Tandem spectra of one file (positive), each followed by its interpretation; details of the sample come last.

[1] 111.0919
* 111.0919/100 <precursor>
* 70.0652/17 <C4H8N+ (loss of C2H3N)>
* 103.8742/4
* 84.0196/3
* 74.9591/2
Annotation: The ion is C6H11N2+. Estimated probability 0.98. Retention time: 195 s. Collision energy 30.

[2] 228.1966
* 95.0857/100 <C7H11+>
* 175.1489/87 <C13H19+ (loss of 2 H2O + NH3)>
* 109.1014/73 <C8H13+>
* 81.0700/48 <C6H9+>
* 83.0857/47 <C6H11+>
* 193.1593/39 <C13H21O+ (loss of H2O + NH3)>
* 67.0545/38 <C5H7+>
* 97.1011/36 <C7H13+>
* 141.0008/30
* 69.0700/30 <C5H9+>
Annotation: The ion is C13H26NO2+. Estimated probability 1.00. Retention time: 196 s. Collision energy 30.

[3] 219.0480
* 219.0480/100 <precursor>
* 141.0008/98 <C6H5O2S+ (loss of C6H6)>
* 95.0494/72 <C6H7O+>
* 105.0449/20
* 53.0389/19 <C4H5+>
Annotation: The ion is C12H11O2S+. Estimated probability 1.00. Retention time: 196 s. Collision energy 30.

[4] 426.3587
* 85.0286/100 <C4H5O2+>
* 426.3585/79 <precursor>
* 60.0812/15 <C3H10N+>
Annotation: The ion is C25H48NO4+. Estimated probability 0.97. Retention time: 196 s. Collision energy 30.

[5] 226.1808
* 81.0701/100 <C6H9+>
* 173.1327/98 <C13H17+ (loss of 2 H2O + NH3)>
* 226.1803/89 <precursor>
* 95.0858/80 <C7H11+>
* 163.1480/58 <C12H19+ (loss of CH5NO2)>
* 107.0860/55 <C8H11+>
* 131.0860/47 <C10H11+ (loss of C3H13NO2)>
* 93.0697/45 <C7H9+>
* 209.1542/44 <C13H21O2+ (loss of NH3)>
* 67.0544/44 <C5H7+>
Annotation: The ion is C13H24NO2+. Estimated probability 0.99. Retention time: 197 s. Collision energy 30.

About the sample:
Source: Homo sapiens
Acquired on: Thermo Q Exactive Plus Orbitrap
Method: HILIC, positive mode
Time: time point 4
Material: jejunum lumen supernatant
Run details: factor: Time point 4
Study: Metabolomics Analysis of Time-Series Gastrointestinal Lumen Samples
